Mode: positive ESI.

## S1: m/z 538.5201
vs (>50%): [264.2696 [C18H34N+]]
m (5-20%): [282.2805 [C18H36NO+] 265.2724 252.2690 [C17H34N+] 236.2376 [C16H30N+]]
w (<5%): [521.5139 520.5121 283.2835 256.2650 253.2715]
-> ceramide; Cer 18:1;O2/16:0; C34H67NO3; [M+H]+. tR 10.8 min.

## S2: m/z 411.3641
vs (>50%): [411.3652 [C29H47O+ (precursor)]]
s (20-50%): [97.0659 [C6H9O+]]
m (5-20%): [409.3504 275.2756 [C20H35+ (loss of C9H12O)] 177.1627 [C13H21+] 175.1118 [C12H15O+] 163.1478 [C12H19+] 163.1124 [C11H15O+] 161.0971 [C11H13O+] 149.0985 135.1160 [C10H15+] 133.0996 123.1157 [C9H15+] 123.0810 [C8H11O+] 121.1008 [C9H13+] 119.0865 [C9H11+] 109.1020 [C8H13+] 109.0659 [C7H9O+] 107.0866 [C8H11+] 97.1023 [C7H13+] 95.0862 [C7H11+] 93.0706 [C7H9+] 85.1023 [C6H13+] 83.0861 [C6H11+] 81.0718 [C6H9+]]
w (<5%): [147.1155 143.0869 [C11H11+] 137.1327 [C10H17+]]
-> Ion formula C29H47O+; adduct and structure open. Class: Steroids and steroid derivatives. (p = 0.98). tR 10.6 min.
Possible structures for C29H46O [M+H]+ (probability): CCC(CCC(C)C1CCC2C3CC=C4CC(=O)C=CC4(C)C3CCC12C)C(C)C (0.30) | something else (0.70)

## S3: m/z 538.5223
vs (>50%): [264.2696 [C18H34N+]]
s (20-50%): [265.2726]
m (5-20%): [282.2805 [C18H36NO+] 252.2701 [C17H34N+] 236.2377 [C16H30N+]]
w (<5%): [520.5111 283.2830 253.2727]
-> Level 3: Cer 18:1;O2/16:0 | C34H67NO3 | [M+H]+. tR 10.8 min.

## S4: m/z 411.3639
vs (>50%): [411.3641 [C29H47O+ (precursor)]]
m (5-20%): [157.1022 [C12H13+] 81.0716 [C6H9+]]
w (<5%): [393.3544 [C29H45+ (loss of H2O)] 275.2754 [C20H35+ (loss of C9H12O)] 271.2083 [C19H27O+ (loss of C10H20)] 191.1802 [C14H23+] 177.1624 175.1129 [C12H15O+] 163.1502 [C12H19+] 161.0963 [C11H13O+] 159.1173 [C12H15+] 149.1344 [C11H17+] 147.1192 145.1011 [C11H13+] 143.0854 [C11H11+] 135.1172 [C10H15+] 133.1017 [C10H13+] 131.0878 123.1171 [C9H15+] 121.1041 111.1195 109.1023 [C8H13+] 107.0863 [C8H11+] 107.0498 [C7H7O+] 105.0694 [C8H9+] 95.0868 [C7H11+] 93.0726]
-> Ion formula C29H47O+; adduct and structure open. Class: Steroids and steroid derivatives. (p = 1.00). tR 10.7 min.
Possible structures for C29H46O [M+H]+ (probability): Stigmasta-3,5-dien-7-one, CCC(CCC(C)C1CCC2C3C(=O)C=C4C=CCCC4(C)C3CCC12C)C(C)C (0.25) | CCC(CCC(C)C1CCC2C3=CC=C4CC(O)C=CC4(C)C3CCC21C)C(C)C (0.15) | something else (0.60)

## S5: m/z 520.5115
vs (>50%): [264.2692 [C18H34N+]]
m (5-20%): [282.2792 [C18H36NO+] 265.2731 252.2690 [C17H34N+] 236.2375 [C16H30N+]]
w (<5%): [520.5124 [C34H66NO2+ (precursor)] 283.2846 266.2758 253.2737]
-> Fragments are those of a ceramide. Mass fits Cer 18:1;O2/16:0, C34H67NO3, as [M+H-H2O]+. Double-bond positions are not determined. tR 10.8 min.

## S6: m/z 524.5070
vs (>50%): [250.2543 [C17H32N+]]
s (20-50%): [251.2564]
m (5-20%): [268.2638 [C17H34NO+] 264.2715 [C18H34N+] 238.2531 [C16H32N+]]
w (<5%): [506.4855 282.2774 252.2631 250.1760 236.2385 [C16H30N+]]
-> C33H66NO3+; most likely C33H65NO3 as [M+H]+. No structure assigned. Class: Sphingolipids. (p = 1.00). tR 10.6 min.

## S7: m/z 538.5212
vs (>50%): [264.2691 [C18H34N+]]
s (20-50%): [265.2717]
m (5-20%): [282.2792 [C18H36NO+] 252.2699 [C17H34N+]]
w (<5%): [520.5125 426.7950 381.8018 336.8058 283.2839 265.2393 253.2710]
-> Head-group and chain ions give ceramide: Cer 18:1;O2/16:0, C34H67NO3, [M+H]+. tR 10.8 min.

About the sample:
Species: Homo sapiens
Acquired on: maXis
Preparation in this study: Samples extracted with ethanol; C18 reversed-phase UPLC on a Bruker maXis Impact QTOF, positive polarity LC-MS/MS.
Run details: material: feces; method: C18 RP-UPLC maXis Impact positive mode; clinical group: healthy late preterm infant
